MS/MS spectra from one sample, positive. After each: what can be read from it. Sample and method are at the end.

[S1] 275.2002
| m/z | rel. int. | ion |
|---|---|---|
| 275.2001 | 100 | precursor |
| 257.1892 | 7 | C18H25O+ loss of H2O |
| 230.7840 | 6 |  |
| 193.8737 | 5 |  |
| 171.1181 | 6 |  |
| 163.1115 | 7 | C11H15O+ loss of C7H12O |
| 147.1167 | 13 | C11H15+ loss of C7H12O2 |
| 145.1014 | 7 | C11H13+ loss of C7H14O2 |
| 133.1012 | 29 | C10H13+ loss of C8H14O2 |
| 131.0856 | 8 | C10H11+ loss of C8H16O2 |
| 121.1012 | 6 | C9H13+ loss of C9H14O2 |
| 119.0852 | 12 | C9H11+ loss of C9H16O2 |
| 105.0699 | 9 | C8H9+ loss of C10H18O2 |
| 95.0857 | 7 | C7H11+ loss of C11H16O2 |
| 93.0700 | 8 | C7H9+ loss of C11H18O2 |
| 91.0544 | 21 | C7H7+ loss of C11H20O2 |
| 81.0701 | 12 | C6H9+ loss of C12H18O2 |
| 79.0544 | 10 | C6H7+ loss of C12H20O2 |
| 69.0704 | 6 | C5H9+ |
| 67.0543 | 9 | C5H7+ |
Annotation?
The ion is C18H27O2+. Estimated probability 1.00. Eluted at 257 s.

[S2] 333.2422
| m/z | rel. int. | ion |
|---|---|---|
| 333.2422 | 100 | precursor |
| 315.2310 | 24 | C21H31O2+ loss of H2O |
| 297.2211 | 10 | C21H29O+ loss of 2 H2O |
| 209.1175 | 10 | C12H17O3+ loss of C9H16 |
| 183.1012 | 17 | C10H15O3+ loss of C11H18 |
| 175.1477 | 14 | C13H19+ loss of C8H14O3 |
| 173.1329 | 11 | C13H17+ loss of C8H16O3 |
| 161.1324 | 20 | C12H17+ loss of C9H16O3 |
| 159.1167 | 10 | C12H15+ loss of C9H18O3 |
| 149.1322 | 26 | C11H17+ loss of C10H16O3 |
| 147.1166 | 12 | C11H15+ loss of C10H18O3 |
| 145.1012 | 16 | C11H13+ loss of C10H20O3 |
| 135.1172 | 17 | C10H15+ loss of C11H18O3 |
| 133.1008 | 18 | C10H13+ |
| 121.1011 | 21 | C9H13+ |
| 119.0855 | 14 | C9H11+ |
| 109.1012 | 16 | C8H13+ |
| 107.0854 | 28 | C8H11+ |
| 105.0700 | 13 | C8H9+ |
| 95.0856 | 22 | C7H11+ |
| 93.0700 | 13 | C7H9+ |
| 81.0701 | 25 | C6H9+ |
What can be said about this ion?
The ion is C21H33O3+. Estimated probability 1.00. Eluted at 254 s.

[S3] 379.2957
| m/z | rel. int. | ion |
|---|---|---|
| 379.2953 | 20 | precursor |
| 362.2890 | 10 |  |
| 361.2849 | 100 | C22H37N2O2+ loss of H2O |
| 344.2591 | 52 | C22H34NO2+ loss of H2O + NH3 |
| 322.6623 | 5 |  |
| 290.2120 | 9 | C18H28NO2+ loss of C4H11NO |
| 273.1842 | 11 |  |
| 255.1746 | 6 |  |
| 251.1929 | 5 |  |
| 245.1898 | 11 | C17H25O+ loss of C5H14N2O2 |
| 227.1798 | 6 |  |
| 185.0951 | 7 | C13H13O+ loss of C9H26N2O2 |
| 175.0746 | 8 | C11H11O2+ |
| 171.1178 | 8 | C13H15+ |
| 163.0749 | 9 | C10H11O2+ |
| 151.0748 | 6 | C9H11O2+ |
| 147.0803 | 10 | C10H11O+ |
| 138.9108 | 5 |  |
| 109.1010 | 7 | C8H13+ |
| 81.0702 | 8 | C6H9+ |
| 72.0810 | 51 | C4H10N+ |
| 67.0545 | 11 | C5H7+ |
Which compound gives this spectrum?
Ion C22H39N2O3+, likely [M+H]+ of C22H38N2O3; structure open. Estimated probability 0.90. Eluted at 275 s.

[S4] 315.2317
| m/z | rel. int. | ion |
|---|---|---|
| 315.2318 | 100 | precursor |
| 297.2194 | 10 |  |
| 255.2104 | 32 | C19H27+ loss of C2H4O2 |
| 185.1330 | 7 | C14H17+ loss of C7H14O2 |
| 175.1484 | 12 | C13H19+ loss of C8H12O2 |
| 173.1327 | 14 | C13H17+ loss of C8H14O2 |
| 161.1326 | 24 | C12H17+ loss of C9H14O2 |
| 159.1171 | 7 | C12H15+ loss of C9H16O2 |
| 149.1327 | 12 | C11H17+ loss of C10H14O2 |
| 147.1171 | 13 | C11H15+ loss of C10H16O2 |
| 145.1011 | 13 | C11H13+ loss of C10H18O2 |
| 135.1165 | 6 | C10H15+ loss of C11H16O2 |
| 133.1011 | 7 | C10H13+ loss of C11H18O2 |
| 131.0854 | 6 | C10H11+ loss of C11H20O2 |
| 123.1169 | 13 | C9H15+ loss of C12H16O2 |
| 121.1015 | 17 | C9H13+ loss of C12H18O2 |
| 109.1013 | 21 | C8H13+ |
| 107.0858 | 14 | C8H11+ |
| 105.0700 | 7 | C8H9+ |
| 95.0857 | 17 | C7H11+ |
| 93.0701 | 15 | C7H9+ |
| 81.0702 | 12 | C6H9+ |
Annotation?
The ion is C21H31O2+. Estimated probability 1.00. Eluted at 254 s.

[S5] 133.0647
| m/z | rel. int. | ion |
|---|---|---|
| 133.0647 | 100 | precursor |
| 131.0858 | 4 |  |
| 105.0699 | 60 | C8H9+ loss of CO |
| 91.0544 | 16 | C7H7+ loss of C2H2O |
| 90.9470 | 3 |  |
| 77.0360 | 3 |  |
| 72.9374 | 3 |  |
Annotation?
The ion is C9H9O+. Estimated probability 1.00. Eluted at 255 s.

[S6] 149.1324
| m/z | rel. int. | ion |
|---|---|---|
| 149.1325 | 100 | precursor |
| 121.1012 | 34 | C9H13+ loss of C2H4 |
| 108.0891 | 2 |  |
| 107.0855 | 57 | C8H11+ loss of C3H6 |
| 105.0698 | 3 |  |
| 95.0855 | 2 |  |
| 94.0735 | 2 |  |
| 93.0699 | 79 | C7H9+ loss of C4H8 |
| 91.0541 | 6 | C7H7+ loss of C4H10 |
| 81.0700 | 33 | C6H9+ loss of C5H8 |
| 79.0545 | 12 | C6H7+ loss of C5H10 |
| 69.0702 | 11 | C5H9+ loss of C6H8 |
| 67.0547 | 3 |  |
| 55.0548 | 3 |  |
Annotation?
The ion is C11H17+. Estimated probability 1.00. Eluted at 293 s.

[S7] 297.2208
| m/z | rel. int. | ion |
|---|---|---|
| 297.2209 | 100 | precursor |
| 279.2100 | 14 | C21H27+ loss of H2O |
| 253.1948 | 12 | C19H25+ loss of C2H4O |
| 241.1579 | 8 | C17H21O+ loss of C4H8 |
| 239.1786 | 7 | C18H23+ loss of C3H6O |
| 223.1484 | 8 | C17H19+ loss of C4H10O |
| 197.1321 | 7 | C15H17+ loss of C6H12O |
| 185.1323 | 6 | C14H17+ loss of C7H12O |
| 183.1171 | 8 | C14H15+ loss of C7H14O |
| 173.1323 | 6 | C13H17+ loss of C8H12O |
| 171.1168 | 15 | C13H15+ loss of C8H14O |
| 169.1013 | 5 | C13H13+ loss of C8H16O |
| 159.1172 | 8 | C12H15+ loss of C9H14O |
| 157.1011 | 8 | C12H13+ loss of C9H16O |
| 145.1011 | 8 | C11H13+ loss of C10H16O |
| 133.1009 | 8 | C10H13+ loss of C11H16O |
| 121.1011 | 9 | C9H13+ loss of C12H16O |
| 119.0854 | 6 | C9H11+ loss of C12H18O |
| 107.0853 | 8 | C8H11+ loss of C13H18O |
| 95.0854 | 11 | C7H11+ |
| 85.0649 | 12 | C5H9O+ |
| 81.0699 | 5 | C6H9+ |
Annotation?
The ion is C21H29O+. Estimated probability 0.96. Eluted at 287 s.

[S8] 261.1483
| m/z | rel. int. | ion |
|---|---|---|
| 261.1482 | 70 | precursor |
| 243.1374 | 100 | C16H19O2+ loss of H2O |
| 225.1275 | 12 | C16H17O+ loss of 2 H2O |
| 220.7677 | 7 |  |
| 215.1430 | 43 | C15H19O+ loss of CH2O2 |
| 201.1271 | 11 | C14H17O+ loss of C2H4O2 |
| 199.1106 | 22 |  |
| 197.1317 | 11 | C15H17+ loss of CH2O2 + H2O |
| 183.1163 | 12 | C14H15+ loss of C2H6O3 |
| 173.1331 | 11 | C13H17+ loss of C3H4O3 |
| 173.0955 | 12 | C12H13O+ loss of C4H8O2 |
| 163.0752 | 12 | C10H11O2+ loss of C6H10O |
| 161.0960 | 14 | C11H13O+ loss of C5H8O2 |
| 159.0805 | 36 | C11H11O+ loss of C5H10O2 |
| 147.0805 | 25 | C10H11O+ loss of C6H10O2 |
| 133.1008 | 9 | C10H13+ loss of C6H8O3 |
| 131.0859 | 10 | C10H11+ loss of C6H10O3 |
| 101.0597 | 25 | C5H9O2+ loss of C11H12O |
| 99.0442 | 41 | C5H7O2+ loss of C11H14O |
| 90.9764 | 8 |  |
| 71.0496 | 7 | C4H7O+ loss of C12H14O2 |
| 55.0546 | 11 | C4H7+ |
Best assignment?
The ion is C16H21O3+. Estimated probability 1.00. Eluted at 257 s.

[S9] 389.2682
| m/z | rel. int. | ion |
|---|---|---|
| 389.2684 | 100 | precursor |
| 371.2592 | 10 | C24H35O3+ loss of H2O |
| 353.2488 | 34 | C24H33O2+ loss of 2 H2O |
| 337.7027 | 7 |  |
| 175.1110 | 7 | C12H15O+ |
| 159.1184 | 9 |  |
| 157.8486 | 6 |  |
| 157.1012 | 7 | C12H13+ |
| 135.1173 | 9 | C10H15+ |
| 121.1012 | 7 | C9H13+ |
| 95.0858 | 6 | C7H11+ |
| 93.0704 | 9 | C7H9+ |
What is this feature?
The ion is C24H37O4+. Estimated probability 0.99. Eluted at 296 s.

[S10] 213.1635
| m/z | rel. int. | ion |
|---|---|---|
| 213.1634 | 100 | precursor |
| 185.1314 | 4 |  |
| 171.1164 | 7 | C13H15+ loss of C3H6 |
| 157.1013 | 24 | C12H13+ loss of C4H8 |
| 143.0856 | 6 | C11H11+ loss of C5H10 |
| 131.9303 | 4 |  |
| 131.0857 | 6 | C10H11+ loss of C6H10 |
| 112.9060 | 4 |  |
| 105.0700 | 5 | C8H9+ loss of C8H12 |
| 88.0758 | 6 |  |
| 52.9771 | 3 |  |
Annotation?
The ion is C16H21+. Estimated probability 1.00. Eluted at 270 s.
Possible structures for C16H22O [M+H-H2O]+ (probability): 1,4a-dimethyl-2,3,4,9,10,10a-hexahydrophenanthren-1-ol, CC1(O)CCCC2(C)c3ccccc3CCC12: 13%; 1,1,4a-trimethyl-3,4,9,9a-tetrahydro-2H-fluoren-9-ol, CC1(C)CCCC2(C)c3ccccc3C(O)C12: 7%; 2,4a-dimethyl-1,3,4,9,10,10a-hexahydrophenanthren-2-ol, CC1(O)CCC2(C)c3ccccc3CCC2C1: 5%; other: 75%

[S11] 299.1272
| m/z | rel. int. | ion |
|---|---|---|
| 299.1281 | 3 | precursor |
| 281.1164 | 12 | C18H17O3+ loss of H2O |
| 263.1063 | 23 | C18H15O2+ loss of 2 H2O |
| 245.0956 | 4 | C18H13O+ loss of 3 H2O |
| 235.1109 | 3 | C17H15O+ loss of CH2O2 + H2O |
| 173.0607 | 2 |  |
| 161.0614 | 2 |  |
| 159.0814 | 3 | C11H11O+ loss of C7H8O3 |
| 149.0599 | 8 | C9H9O2+ loss of C9H10O2 |
| 145.0651 | 3 | C10H9O+ loss of C8H10O3 |
| 134.0681 | 2 |  |
| 133.0647 | 100 | C9H9O+ loss of C9H10O3 |
| 121.0647 | 3 | C8H9O+ loss of C10H10O3 |
| 107.0491 | 74 | C7H7O+ (piece *Cc1cccc(O)c1) |
| 105.0698 | 4 | C8H9+ loss of C10H10O4 |
What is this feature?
[M+H]+, C18H18O4, O=C1OCC(Cc2cccc(O)c2)C1Cc1cccc(O)c1, Enterolactone [level 2] No standard was run, so an isomer is possible. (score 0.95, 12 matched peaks). Eluted at 255 s.

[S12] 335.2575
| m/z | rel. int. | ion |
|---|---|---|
| 317.2483 | 45 | C21H33O2+ loss of H2O |
| 257.2267 | 25 | C19H29+ loss of C2H6O3 |
| 231.2108 | 24 | C17H27+ loss of C4H8O3 |
| 189.1635 | 23 | C14H21+ loss of C7H14O3 |
| 177.1642 | 31 | C13H21+ loss of C8H14O3 |
| 175.1482 | 17 | C13H19+ loss of C8H16O3 |
| 167.1072 | 24 | C10H15O2+ loss of C11H20O |
| 163.1483 | 40 | C12H19+ loss of C9H16O3 |
| 161.1324 | 21 | C12H17+ loss of C9H18O3 |
| 153.0911 | 17 | C9H13O2+ loss of C12H22O |
| 149.1325 | 96 | C11H17+ loss of C10H18O3 |
| 147.1167 | 32 | C11H15+ loss of C10H20O3 |
| 135.1168 | 52 | C10H15+ |
| 133.1008 | 27 | C10H13+ |
| 123.1168 | 36 | C9H15+ |
| 121.1013 | 51 | C9H13+ |
| 119.0855 | 20 | C9H11+ |
| 109.1013 | 53 | C8H13+ |
| 107.0856 | 67 | C8H11+ |
| 95.0855 | 100 | C7H11+ |
| 93.0700 | 41 | C7H9+ |
| 81.0700 | 45 | C6H9+ |
Annotation?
The ion is C21H35O3+. Estimated probability 1.00. Eluted at 292 s.

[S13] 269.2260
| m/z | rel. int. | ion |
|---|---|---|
| 269.2258 | 100 | precursor |
| 213.1640 | 9 | C16H21+ loss of C4H8 |
| 199.1474 | 6 | C15H19+ loss of C5H10 |
| 185.1337 | 5 |  |
| 171.1168 | 41 | C13H15+ loss of C7H14 |
| 119.8836 | 5 |  |
| 102.9884 | 5 |  |
| 95.9053 | 5 |  |
| 84.8730 | 4 |  |
What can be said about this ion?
The ion is C20H29+. Estimated probability 0.97. Eluted at 289 s.

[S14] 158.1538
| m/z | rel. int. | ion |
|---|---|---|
| 158.1540 | 100 | precursor |
| 144.0929 | 1 |  |
| 131.0852 | 2 |  |
| 125.0027 | 2 |  |
| 102.0913 | 47 | C5H12NO+ loss of C4H8 |
| 57.0704 | 13 | C4H9+ loss of C5H11NO |
What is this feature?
Ion C9H20NO+, likely [M+H]+ of C9H19NO; structure open. Estimated probability 0.98. Eluted at 274 s.

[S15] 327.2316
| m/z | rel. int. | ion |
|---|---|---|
| 327.2321 | 100 | precursor |
| 253.1942 | 49 | C19H25+ loss of C3H6O2 |
| 253.1727 | 7 |  |
| 241.7471 | 6 |  |
| 173.1333 | 9 | C13H17+ loss of C9H14O2 |
| 159.1175 | 25 | C12H15+ loss of C10H16O2 |
| 147.1166 | 7 | C11H15+ loss of C11H16O2 |
| 145.1016 | 8 | C11H13+ loss of C11H18O2 |
| 133.1014 | 7 | C10H13+ loss of C12H18O2 |
| 131.0861 | 9 | C10H11+ loss of C12H20O2 |
| 118.8600 | 6 |  |
| 107.0862 | 9 | C8H11+ |
| 105.9179 | 5 |  |
| 105.8900 | 6 |  |
| 105.0701 | 12 | C8H9+ |
| 102.0348 | 5 |  |
| 57.0604 | 5 |  |
What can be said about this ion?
The ion is C22H31O2+. Estimated probability 0.98. Eluted at 248 s.
Possible structures (probability): Testosterone propionate, CCC(=O)OC1CCC2C3CCC4=CC(=O)CCC4(C)C3CCC12C as [M+H-H2O]+: 14%; CC1CCC2CC13C(=CC2=O)CCC1C2CCC(=O)C2(C)CCC13 as [M+H]+: 5%; other: 81%

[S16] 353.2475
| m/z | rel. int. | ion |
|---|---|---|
| 353.2481 | 100 | precursor |
| 335.2361 | 35 | C24H31O+ loss of H2O |
| 317.2267 | 9 | C24H29+ loss of 2 H2O |
| 307.2423 | 9 | C23H31+ loss of CH2O2 |
| 297.1840 | 19 | C20H25O2+ loss of C4H8 |
| 285.1829 | 5 |  |
| 271.1692 | 29 | C18H23O2+ loss of C6H10 |
| 253.1589 | 30 | C18H21O+ loss of C6H12O |
| 245.1544 | 7 | C16H21O2+ loss of C8H12 |
| 243.1370 | 15 | C16H19O2+ loss of C8H14 |
| 235.1482 | 25 | C18H19+ loss of C6H14O2 |
| 225.1641 | 7 | C17H21+ loss of C7H12O2 |
| 223.1485 | 6 | C17H19+ loss of C7H14O2 |
| 211.1476 | 5 | C16H19+ loss of C8H14O2 |
| 199.1483 | 6 | C15H19+ loss of C9H14O2 |
| 197.1302 | 6 |  |
| 157.1014 | 16 | C12H13+ loss of C12H20O2 |
| 149.8306 | 4 |  |
| 145.1004 | 7 | C11H13+ |
| 143.0855 | 7 | C11H11+ |
| 123.0805 | 5 | C8H11O+ |
| 95.0855 | 4 | C7H11+ |
Which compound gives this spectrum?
The ion is C24H33O2+. Likely class: Steroids and steroid derivatives. Estimated probability 0.99. Eluted at 278 s.

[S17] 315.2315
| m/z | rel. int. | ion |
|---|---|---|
| 315.2316 | 100 | precursor |
| 297.2208 | 26 | C21H29O+ loss of H2O |
| 273.2208 | 10 | C19H29O+ loss of C2H2O |
| 255.2104 | 23 | C19H27+ loss of C2H4O2 |
| 187.1482 | 11 | C14H19+ loss of C7H12O2 |
| 185.1322 | 7 | C14H17+ loss of C7H14O2 |
| 175.1482 | 11 | C13H19+ loss of C8H12O2 |
| 173.1325 | 13 | C13H17+ loss of C8H14O2 |
| 171.1168 | 8 | C13H15+ loss of C8H16O2 |
| 161.1326 | 11 | C12H17+ loss of C9H14O2 |
| 159.1171 | 12 | C12H15+ loss of C9H16O2 |
| 147.1168 | 21 | C11H15+ loss of C10H16O2 |
| 145.1012 | 11 | C11H13+ loss of C10H18O2 |
| 133.1010 | 13 | C10H13+ loss of C11H18O2 |
| 121.1011 | 12 | C9H13+ loss of C12H18O2 |
| 119.0855 | 13 | C9H11+ loss of C12H20O2 |
| 109.1013 | 13 | C8H13+ |
| 107.0855 | 14 | C8H11+ |
| 95.0855 | 23 | C7H11+ |
| 93.0699 | 8 | C7H9+ |
| 85.0648 | 16 | C5H9O+ |
| 81.0701 | 10 | C6H9+ |
Best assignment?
The ion is C21H31O2+. Estimated probability 1.00. Eluted at 302 s.

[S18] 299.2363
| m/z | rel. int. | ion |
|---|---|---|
| 299.2363 | 100 | precursor |
| 281.2255 | 27 | C21H29+ loss of H2O |
| 257.2255 | 4 | C19H29+ loss of C2H2O |
| 255.2105 | 16 | C19H27+ loss of C2H4O |
| 225.1636 | 4 | C17H21+ loss of C4H10O |
| 175.1483 | 4 | C13H19+ loss of C8H12O |
| 173.1320 | 6 | C13H17+ loss of C8H14O |
| 161.1329 | 5 | C12H17+ loss of C9H14O |
| 159.1168 | 7 | C12H15+ loss of C9H16O |
| 149.1323 | 4 | C11H17+ loss of C10H14O |
| 147.1164 | 13 | C11H15+ loss of C10H16O |
| 145.1013 | 4 | C11H13+ loss of C10H18O |
| 133.1016 | 4 | C10H13+ loss of C11H18O |
| 123.1166 | 4 | C9H15+ loss of C12H16O |
| 121.1014 | 12 | C9H13+ loss of C12H18O |
| 119.0854 | 6 | C9H11+ loss of C12H20O |
| 109.1012 | 7 | C8H13+ loss of C13H18O |
| 107.0853 | 12 | C8H11+ loss of C13H20O |
| 105.0702 | 4 | C8H9+ loss of C13H22O |
| 95.0854 | 16 | C7H11+ |
| 85.0649 | 5 | C5H9O+ |
| 81.0700 | 4 | C6H9+ |
Which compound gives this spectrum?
The ion is C21H31O+. Likely class: Steroids and steroid derivatives. Estimated probability 1.00. Eluted at 292 s.

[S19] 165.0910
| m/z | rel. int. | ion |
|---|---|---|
| 165.0910 | 100 | precursor |
| 147.1173 | 2 |  |
| 142.9668 | 24 |  |
| 141.9705 | 2 |  |
| 137.0961 | 28 | C9H13O+ loss of CO |
| 124.0865 | 2 |  |
| 122.0721 | 2 |  |
| 119.0855 | 6 | C9H11+ loss of CH2O2 |
| 109.1011 | 8 | C8H13+ loss of C2O2 |
| 105.0698 | 2 | C8H9+ loss of C2H4O2 |
| 100.0240 | 2 |  |
| 90.0693 | 1 |  |
| 83.0607 | 1 |  |
| 67.0545 | 5 | C5H7+ loss of C5H6O2 |
What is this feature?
The ion is C10H13O2+. Likely class: Organooxygen compounds. May be an in-source fragment. Estimated probability 1.00. Eluted at 273 s.

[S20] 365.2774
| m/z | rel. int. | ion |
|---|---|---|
| 365.2767 | 100 | precursor |
| 307.2715 | 62 | C17H36N2NaO+ loss of C2H2O2 |
| 262.2139 | 57 | C15H29NNaO+ loss of C4H9NO2 |
| 240.2316 | 32 | C15H30NO+ loss of C4H8NNaO2 |
| 221.0652 | 3 |  |
| 126.0525 | 65 | C4H9NNaO2+ |
| 54.0470 | 2 |  |
Best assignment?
[M+Na]+ of C19H38N2O3: Lauramidopropyl betaine, CCCCCCCCCCCC(=O)NCCC[N+](C)(C)CC(=O)[O-], or an isomer much like it. Likely class: Carboxylic acids and derivatives. Estimated probability 0.94. Eluted at 294 s.
Possible structures for C19H38N2O3 [M+Na]+ (probability): Lauramidopropyl betaine, CCCCCCCCCCCC(=O)NCCC[N+](C)(C)CC(=O)[O-]: 94%; other: 6%

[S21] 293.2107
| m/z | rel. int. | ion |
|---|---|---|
| 293.2106 | 100 | precursor |
| 275.2008 | 22 | C18H27O2+ loss of H2O |
| 168.1020 | 19 |  |
| 159.1173 | 8 | C12H15+ loss of C6H14O3 |
| 153.0916 | 9 | C9H13O2+ loss of C9H16O |
| 151.1119 | 9 | C10H15O+ loss of C8H14O2 |
| 147.1169 | 10 | C11H15+ loss of C7H14O3 |
| 135.1167 | 11 | C10H15+ loss of C8H14O3 |
| 133.1015 | 9 | C10H13+ loss of C8H16O3 |
| 121.1011 | 36 | C9H13+ loss of C9H16O3 |
| 119.0854 | 9 | C9H11+ loss of C9H18O3 |
| 109.1010 | 18 | C8H13+ loss of C10H16O3 |
| 107.0856 | 20 | C8H11+ loss of C10H18O3 |
| 97.0647 | 10 | C6H9O+ loss of C12H20O2 |
| 95.0856 | 48 | C7H11+ loss of C11H18O3 |
| 93.0700 | 35 | C7H9+ |
| 91.0543 | 9 | C7H7+ |
| 83.0858 | 7 | C6H11+ |
| 81.0701 | 53 | C6H9+ |
| 79.0543 | 20 | C6H7+ |
| 69.0702 | 11 | C5H9+ |
| 67.0546 | 29 | C5H7+ |
Which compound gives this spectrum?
The ion is C18H29O3+. Estimated probability 1.00. Eluted at 256 s.

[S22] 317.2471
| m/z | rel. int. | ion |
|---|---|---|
| 317.2473 | 100 | precursor |
| 257.2263 | 44 | C19H29+ loss of C2H4O2 |
| 207.1382 | 16 | C13H19O2+ loss of C8H14 |
| 189.1639 | 31 | C14H21+ loss of C7H12O2 |
| 177.1637 | 31 | C13H21+ loss of C8H12O2 |
| 175.1480 | 25 | C13H19+ loss of C8H14O2 |
| 163.1480 | 48 | C12H19+ loss of C9H14O2 |
| 161.1326 | 27 | C12H17+ loss of C9H16O2 |
| 153.0910 | 22 | C9H13O2+ loss of C12H20 |
| 149.1325 | 74 | C11H17+ loss of C10H16O2 |
| 147.1168 | 37 | C11H15+ loss of C10H18O2 |
| 135.1168 | 38 | C10H15+ loss of C11H18O2 |
| 133.1009 | 30 | C10H13+ loss of C11H20O2 |
| 123.1168 | 19 | C9H15+ loss of C12H18O2 |
| 121.1011 | 43 | C9H13+ loss of C12H20O2 |
| 119.0855 | 29 | C9H11+ loss of C12H22O2 |
| 109.1012 | 41 | C8H13+ |
| 107.0855 | 48 | C8H11+ |
| 105.0699 | 16 | C8H9+ |
| 95.0855 | 74 | C7H11+ |
| 93.0699 | 36 | C7H9+ |
| 81.0700 | 39 | C6H9+ |
Annotation?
The ion is C21H33O2+. Estimated probability 1.00. Eluted at 291 s.

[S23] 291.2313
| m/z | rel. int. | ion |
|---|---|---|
| 291.2321 | 57 | precursor |
| 273.2210 | 30 | C19H29O+ loss of H2O |
| 270.8782 | 8 |  |
| 255.2103 | 11 | C19H27+ loss of 2 H2O |
| 247.8734 | 8 |  |
| 231.2110 | 93 | C17H27+ loss of C2H4O2 |
| 181.1210 | 11 |  |
| 163.1479 | 12 | C12H19+ loss of C7H12O2 |
| 161.1332 | 12 | C12H17+ loss of C7H14O2 |
| 153.0913 | 14 | C9H13O2+ loss of C10H18 |
| 149.1326 | 32 | C11H17+ loss of C8H14O2 |
| 147.1171 | 9 | C11H15+ loss of C8H16O2 |
| 135.1168 | 50 | C10H15+ loss of C9H16O2 |
| 133.1011 | 13 | C10H13+ loss of C9H18O2 |
| 123.1171 | 37 | C9H15+ loss of C10H16O2 |
| 121.1012 | 72 | C9H13+ loss of C10H18O2 |
| 109.1012 | 38 | C8H13+ loss of C11H18O2 |
| 107.0853 | 62 | C8H11+ loss of C11H20O2 |
| 95.0854 | 100 | C7H11+ loss of C12H20O2 |
| 93.0700 | 18 | C7H9+ loss of C12H22O2 |
| 81.0701 | 62 | C6H9+ |
| 67.0546 | 12 | C5H7+ |
Best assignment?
The ion is C19H31O2+. Estimated probability 0.99. Eluted at 293 s.

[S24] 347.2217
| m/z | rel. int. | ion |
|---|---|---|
| 347.2216 | 100 | precursor |
| 329.2104 | 10 | C21H29O3+ loss of H2O |
| 312.2051 | 2 |  |
| 311.1991 | 19 |  |
| 301.2140 | 2 |  |
| 287.2001 | 5 | C19H27O2+ loss of C2H4O2 |
| 285.1841 | 3 |  |
| 283.2053 | 3 | C20H27O+ loss of CH2O2 + H2O |
| 273.0837 | 2 |  |
| 269.1892 | 22 | C19H25O+ loss of C2H6O3 |
| 267.1749 | 4 | C19H23O+ loss of C2H8O3 |
| 251.1783 | 4 |  |
| 241.1573 | 3 |  |
| 229.1593 | 4 | C16H21O+ loss of C5H10O3 |
| 227.1425 | 2 |  |
| 215.1436 | 3 |  |
| 209.1315 | 3 |  |
| 145.1013 | 5 | C11H13+ |
| 132.9879 | 2 |  |
| 121.1012 | 3 |  |
| 85.0649 | 83 | C5H9O+ |
| 80.9483 | 3 |  |
What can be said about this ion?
Ion C21H31O4+, likely [M+H]+ of C21H30O4; structure open. Likely class: Steroids and steroid derivatives. Estimated probability 0.97. Eluted at 262 s.
Possible structures for C21H30O4 [M+H]+ (probability): CC(=O)C1CCC2C3=CC(=O)C4CC(O)CCC4(C)C3C(O)CC12C: 11%; CC(=O)C1CCC2C3=CC(=O)C4CC(O)C(O)CC4(C)C3CCC12C: 6%; CC(=O)C1CCC2C3C(=O)C=C4CC(O)CCC4(C)C3C(O)CC12C: 5%; CC(=O)C1CCC2C3CC(O)C4=CC(=O)CC(O)C4(C)C3CCC12C: 4%; other: 74%

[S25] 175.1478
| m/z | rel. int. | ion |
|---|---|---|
| 175.1481 | 100 | precursor |
| 147.1171 | 19 | C11H15+ loss of C2H4 |
| 144.8569 | 3 |  |
| 133.1014 | 27 | C10H13+ loss of C3H6 |
| 119.0852 | 31 | C9H11+ loss of C4H8 |
| 115.0366 | 3 |  |
| 107.0853 | 5 | C8H11+ loss of C5H8 |
| 105.0699 | 19 | C8H9+ loss of C5H10 |
| 104.0926 | 3 |  |
| 95.0855 | 6 | C7H11+ loss of C6H8 |
| 93.0697 | 6 | C7H9+ loss of C6H10 |
| 92.9501 | 3 |  |
| 91.0541 | 14 | C7H7+ loss of C6H12 |
| 81.0700 | 14 | C6H9+ loss of C7H10 |
What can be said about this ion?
The ion is C13H19+. Estimated probability 1.00. Eluted at 282 s.
Possible structures for C13H20O [M+H-H2O]+ (probability): 2,5,5-trimethyl-1,3,6,7-tetrahydronaphthalen-2-ol, CC1(O)CC=C2C(=CCCC2(C)C)C1: 12%; CC1=CC2=CC(O)CC(C)(C)C2CC1 (in silico): 3%; other: 85%

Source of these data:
Organism or sample type: Rattus
Mass spectrometer: Q Exactive
Preparation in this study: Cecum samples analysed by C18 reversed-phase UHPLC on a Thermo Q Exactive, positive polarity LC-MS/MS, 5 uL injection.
Material: cecum
Method: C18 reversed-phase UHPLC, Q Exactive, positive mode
Title: SEED - Rat Cecum
Tags: SEED, CMI, rat, cecum
